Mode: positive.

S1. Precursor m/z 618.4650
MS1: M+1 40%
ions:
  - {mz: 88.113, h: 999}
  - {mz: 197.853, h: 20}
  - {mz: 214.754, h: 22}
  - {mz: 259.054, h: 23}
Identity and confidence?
No confident match or formula. Elutes at 6.6 min. Collision energy 25.

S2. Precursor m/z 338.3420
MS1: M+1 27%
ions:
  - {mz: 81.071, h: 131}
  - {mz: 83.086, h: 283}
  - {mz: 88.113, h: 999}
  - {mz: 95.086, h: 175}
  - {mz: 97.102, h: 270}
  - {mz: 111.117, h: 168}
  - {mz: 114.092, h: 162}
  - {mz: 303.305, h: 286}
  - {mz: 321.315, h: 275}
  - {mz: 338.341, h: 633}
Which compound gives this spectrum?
Not annotated. Elutes at 3.6 min. Collision energy 25.

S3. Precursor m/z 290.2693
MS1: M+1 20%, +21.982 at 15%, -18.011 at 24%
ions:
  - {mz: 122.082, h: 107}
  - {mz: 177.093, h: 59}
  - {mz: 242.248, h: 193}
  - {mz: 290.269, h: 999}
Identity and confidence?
Composition C16H36NO3+; not identified further. Elutes at 3.5 min. Collision energy 25.
Candidates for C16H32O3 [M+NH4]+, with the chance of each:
- 16-hydroxypalmitic acid, O=C(O)CCCCCCCCCCCCCCCO (0.11)
- other (0.89)
Peak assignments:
- 290.269 precursor
- 242.248 C15H32NO+ (loss of CH4O2)
- 122.082 C4H12NO3+

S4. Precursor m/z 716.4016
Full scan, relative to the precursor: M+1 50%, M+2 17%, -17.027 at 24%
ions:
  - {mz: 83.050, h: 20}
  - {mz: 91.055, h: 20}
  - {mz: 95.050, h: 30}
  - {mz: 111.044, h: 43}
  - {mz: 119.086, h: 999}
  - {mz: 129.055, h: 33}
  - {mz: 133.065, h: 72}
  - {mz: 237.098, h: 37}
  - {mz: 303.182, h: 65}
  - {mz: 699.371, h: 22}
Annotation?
Unassigned. Elutes at 4.3 min. Collision energy 25.

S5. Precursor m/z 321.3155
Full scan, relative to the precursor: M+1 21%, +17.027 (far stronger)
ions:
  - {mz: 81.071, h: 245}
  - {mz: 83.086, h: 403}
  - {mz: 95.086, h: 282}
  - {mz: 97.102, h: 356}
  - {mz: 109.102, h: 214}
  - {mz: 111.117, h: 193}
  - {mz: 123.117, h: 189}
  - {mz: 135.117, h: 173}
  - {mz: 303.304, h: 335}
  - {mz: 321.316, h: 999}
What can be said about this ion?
Composition C22H41O+; not identified further. Likely class: Fatty Acyls. Elutes at 5.5 min. Collision energy 25.
Peak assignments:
- 321.316 precursor
- 135.117 C10H15+
- 123.117 C9H15+
- 111.117 C8H15+
- 109.102 C8H13+
- 97.102 C7H13+
- 95.086 C7H11+
- 83.086 C6H11+
- 81.071 C6H9+

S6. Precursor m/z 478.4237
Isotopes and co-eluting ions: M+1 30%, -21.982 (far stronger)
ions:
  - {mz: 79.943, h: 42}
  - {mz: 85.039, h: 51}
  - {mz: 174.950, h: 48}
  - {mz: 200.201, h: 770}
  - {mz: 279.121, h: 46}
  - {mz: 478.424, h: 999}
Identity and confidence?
Composition C28H57NNaO3+; not identified further. This ion alone may not settle the call. Elutes at 4.4 min. Collision energy 25.
Peak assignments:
- 478.424 precursor
- 200.201 C12H26NO+

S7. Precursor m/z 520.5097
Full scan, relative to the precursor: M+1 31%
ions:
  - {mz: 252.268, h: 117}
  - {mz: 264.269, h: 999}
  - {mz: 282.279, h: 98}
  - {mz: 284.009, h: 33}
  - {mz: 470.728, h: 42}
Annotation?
Precursor ion composition C34H66NO2+; no structure assigned. Elutes at 6.7 min. Collision energy 25.

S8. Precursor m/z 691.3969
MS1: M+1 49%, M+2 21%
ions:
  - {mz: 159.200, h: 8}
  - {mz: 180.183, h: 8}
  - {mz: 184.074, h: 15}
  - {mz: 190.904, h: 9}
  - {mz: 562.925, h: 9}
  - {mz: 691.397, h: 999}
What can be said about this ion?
Unknown. Elutes at 6.5 min. Collision energy 25.

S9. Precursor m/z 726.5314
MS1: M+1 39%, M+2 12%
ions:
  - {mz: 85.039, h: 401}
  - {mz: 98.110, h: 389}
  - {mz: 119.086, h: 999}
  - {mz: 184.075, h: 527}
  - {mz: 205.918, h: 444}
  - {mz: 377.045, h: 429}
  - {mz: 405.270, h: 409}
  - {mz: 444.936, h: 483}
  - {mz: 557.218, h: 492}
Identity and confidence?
Not annotated. Elutes at 6.0 min. Collision energy 25.

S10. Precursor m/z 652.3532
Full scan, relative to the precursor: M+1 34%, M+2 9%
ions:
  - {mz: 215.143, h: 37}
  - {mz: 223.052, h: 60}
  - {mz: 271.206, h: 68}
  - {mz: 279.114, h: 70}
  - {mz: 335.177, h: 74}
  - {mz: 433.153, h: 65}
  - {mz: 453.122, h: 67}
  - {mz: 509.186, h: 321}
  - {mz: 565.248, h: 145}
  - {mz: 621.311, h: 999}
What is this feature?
No annotation. Elutes at 4.7 min. Collision energy 25.

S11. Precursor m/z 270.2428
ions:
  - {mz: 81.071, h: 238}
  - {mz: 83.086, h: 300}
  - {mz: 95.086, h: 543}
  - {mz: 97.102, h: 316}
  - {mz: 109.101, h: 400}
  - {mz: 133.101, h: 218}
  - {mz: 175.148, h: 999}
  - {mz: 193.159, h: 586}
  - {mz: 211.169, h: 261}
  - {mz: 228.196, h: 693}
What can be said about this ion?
Composition C16H32NO2+; not identified further. Elutes at 2.9 min. Collision energy 25.
Peak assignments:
- 175.148 C13H19+ (loss of C3H13NO2)
- 133.101 C10H13+
- 109.101 C8H13+
- 97.102 C7H13+
- 95.086 C7H11+
- 83.086 C6H11+
- 81.071 C6H9+

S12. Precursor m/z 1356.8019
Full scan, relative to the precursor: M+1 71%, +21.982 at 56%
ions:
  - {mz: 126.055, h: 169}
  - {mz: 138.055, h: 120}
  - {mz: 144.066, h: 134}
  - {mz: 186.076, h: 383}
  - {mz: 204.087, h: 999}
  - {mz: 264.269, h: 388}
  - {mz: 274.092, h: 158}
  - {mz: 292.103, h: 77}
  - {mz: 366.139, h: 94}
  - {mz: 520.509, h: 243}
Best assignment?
Likely formula C65H117N3O26 ([M+H]+, ion C65H118N3O26+). Elutes at 6.6 min. Collision energy 25.
Candidates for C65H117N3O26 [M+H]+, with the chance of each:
- GM2 d18:1/16:0, CCCCCCCCCCCCCC=CC(O)C(COC1OC(CO)C(OC2OC(CO)C(OC3OC(CO)C(O)C(O)C3NC(C)=O)C(OC3(C(=O)O)CC(O)C(NC(C)=O)C(C(O)C(O)CO)O3)C2O)C(O)C1O)NC(=O)CCCCCCCCCCCCCCC (0.48)
- CCCCCCCCCCCCCC=CC(O)C(COC1OC(CO)C(OC2OC(CO)C(OC3OC(COC4(C(=O)O)CC(O)C(NC(C)=O)C(C(O)C(O)CO)O4)C(O)C(O)C3NC(C)=O)C(O)C2O)C(O)C1O)NC(=O)CCCCCCCCCCCCCCC (0.05)
- other (0.47)
Peak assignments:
- 204.087 C8H14NO5+
- 186.076 C8H12NO4+
- 144.066 C6H10NO3+
- 138.055 C7H8NO2+
- 126.055 C6H8NO2+

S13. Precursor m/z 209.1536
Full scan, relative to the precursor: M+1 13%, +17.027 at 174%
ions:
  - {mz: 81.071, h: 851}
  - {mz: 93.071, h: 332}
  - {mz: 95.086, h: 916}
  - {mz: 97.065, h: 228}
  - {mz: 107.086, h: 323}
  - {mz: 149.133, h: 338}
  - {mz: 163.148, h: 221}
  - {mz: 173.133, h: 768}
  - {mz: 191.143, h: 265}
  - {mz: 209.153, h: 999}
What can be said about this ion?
Composition C13H21O2+; not identified further. Elutes at 2.9 min. Collision energy 25.
Peak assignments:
- 209.153 precursor
- 191.143 C13H19O+ (loss of H2O)
- 173.133 C13H17+ (loss of 2 H2O)
- 163.148 C12H19+ (loss of CH2O2)
- 149.133 C11H17+ (loss of C2H4O2)
- 107.086 C8H11+
- 97.065 C6H9O+
- 95.086 C7H11+
- 93.071 C7H9+
- 81.071 C6H9+

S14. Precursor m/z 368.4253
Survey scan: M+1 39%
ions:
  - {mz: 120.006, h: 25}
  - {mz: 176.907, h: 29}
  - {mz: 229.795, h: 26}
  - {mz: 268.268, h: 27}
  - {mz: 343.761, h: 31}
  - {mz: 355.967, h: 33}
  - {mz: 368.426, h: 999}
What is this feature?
Unknown. Elutes at 5.0 min. Collision energy 25.

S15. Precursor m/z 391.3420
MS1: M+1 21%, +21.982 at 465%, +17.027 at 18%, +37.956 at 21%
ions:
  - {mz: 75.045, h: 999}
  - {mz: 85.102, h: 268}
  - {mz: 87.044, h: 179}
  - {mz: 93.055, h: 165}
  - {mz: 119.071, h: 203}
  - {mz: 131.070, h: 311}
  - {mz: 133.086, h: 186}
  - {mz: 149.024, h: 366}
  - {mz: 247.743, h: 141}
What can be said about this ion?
Likely formula C22H46O5 ([M+H]+, ion C22H47O5+). Likely class: Glycerolipids. Elutes at 3.2 min. Collision energy 25.
Candidates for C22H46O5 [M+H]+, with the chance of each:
- CC(C)CCCC(C)CCCC(C)CCCOCC(O)COCC(O)CO (0.24)
- 3-(3-hexadecoxy-2-hydroxypropoxy)propane-1,2-diol, CCCCCCCCCCCCCCCCOCC(O)COCC(O)CO (0.21)
- 3-(2-hexadecoxy-3-hydroxypropoxy)propane-1,2-diol, CCCCCCCCCCCCCCCCOC(CO)COCC(O)CO (0.04)
- other (0.51)
Peak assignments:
- 131.070 C6H11O3+
- 119.071 C5H11O3+
- 93.055 C3H9O3+
- 87.044 C4H7O2+
- 85.102 C6H13+
- 75.045 C3H7O2+

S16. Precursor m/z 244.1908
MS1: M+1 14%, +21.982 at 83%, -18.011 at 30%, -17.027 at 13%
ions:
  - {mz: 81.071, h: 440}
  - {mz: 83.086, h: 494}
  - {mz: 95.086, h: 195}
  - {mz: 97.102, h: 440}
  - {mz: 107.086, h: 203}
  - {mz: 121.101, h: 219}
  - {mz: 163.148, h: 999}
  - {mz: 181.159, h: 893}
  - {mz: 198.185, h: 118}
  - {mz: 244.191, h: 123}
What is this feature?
Composition C13H26NO3+; not identified further. Elutes at 3.2 min. Collision energy 25.
Peak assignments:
- 244.191 precursor
- 198.185 C12H24NO+ (loss of CH2O2)
- 181.159 C12H21O+ (loss of CH5NO2)
- 163.148 C12H19+ (loss of CH7NO3)
- 121.101 C9H13+
- 107.086 C8H11+
- 97.102 C7H13+
- 95.086 C7H11+
- 83.086 C6H11+
- 81.071 C6H9+

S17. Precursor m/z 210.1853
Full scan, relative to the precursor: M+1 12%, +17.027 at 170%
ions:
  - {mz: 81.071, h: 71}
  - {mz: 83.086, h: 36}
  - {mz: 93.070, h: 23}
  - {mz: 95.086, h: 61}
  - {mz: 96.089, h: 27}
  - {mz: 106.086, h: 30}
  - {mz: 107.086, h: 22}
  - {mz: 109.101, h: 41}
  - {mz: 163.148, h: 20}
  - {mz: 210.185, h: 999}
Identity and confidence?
Composition C13H24NO+; not identified further. Elutes at 2.9 min. Collision energy 25.
Peak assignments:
- 210.185 precursor
- 163.148 C12H19+ (loss of CH5NO)
- 109.101 C8H13+
- 107.086 C8H11+
- 95.086 C7H11+
- 93.070 C7H9+
- 83.086 C6H11+
- 81.071 C6H9+

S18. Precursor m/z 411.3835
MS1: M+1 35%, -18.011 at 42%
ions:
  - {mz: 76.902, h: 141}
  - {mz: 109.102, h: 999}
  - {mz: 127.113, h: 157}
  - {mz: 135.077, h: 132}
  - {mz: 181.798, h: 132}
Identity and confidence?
Composition C26H51O3+; not identified further. Likely class: Fatty Acyls. Elutes at 5.6 min. Collision energy 25.
Candidates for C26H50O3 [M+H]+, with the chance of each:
- 6-(oxiran-2-yl)hexyl octadecanoate, CCCCCCCCCCCCCCCCCC(=O)OCCCCCCC1CO1 (0.24)
- 4-(oxolan-2-yl)butan-2-yl octadecanoate, CCCCCCCCCCCCCCCCCC(=O)OC(C)CCC1CCCO1 (0.11)
- other (0.65)
Peak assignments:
- 127.113 C8H15O+
- 109.102 C8H13+

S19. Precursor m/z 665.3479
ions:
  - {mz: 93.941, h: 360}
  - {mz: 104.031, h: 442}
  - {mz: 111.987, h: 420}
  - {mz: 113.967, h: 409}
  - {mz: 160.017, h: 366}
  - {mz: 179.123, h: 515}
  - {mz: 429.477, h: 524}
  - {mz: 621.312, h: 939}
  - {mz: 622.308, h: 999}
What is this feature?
No confident match or formula. Elutes at 4.8 min. Collision energy 25.

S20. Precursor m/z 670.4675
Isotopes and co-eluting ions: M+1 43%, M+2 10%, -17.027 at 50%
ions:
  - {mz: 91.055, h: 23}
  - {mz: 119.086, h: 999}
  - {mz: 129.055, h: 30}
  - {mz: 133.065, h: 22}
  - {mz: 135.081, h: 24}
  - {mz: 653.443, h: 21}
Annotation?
Ion formula probably C40H64NO7+. Elutes at 6.5 min. Collision energy 25.
Peak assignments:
- 119.086 C9H11+

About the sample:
Organism or sample type: Homo sapiens
Instrument: Thermo Q Exactive Orbitrap
Sample: blank injection
Extract: methanol-chloroform lipid extraction
Genotype: control shRNA (shNC)
Medium: DMEM with 10% fetal bovine serum
Strain: RCC4
Material: renal cancer cells
Method: positive ion mode
Dataset: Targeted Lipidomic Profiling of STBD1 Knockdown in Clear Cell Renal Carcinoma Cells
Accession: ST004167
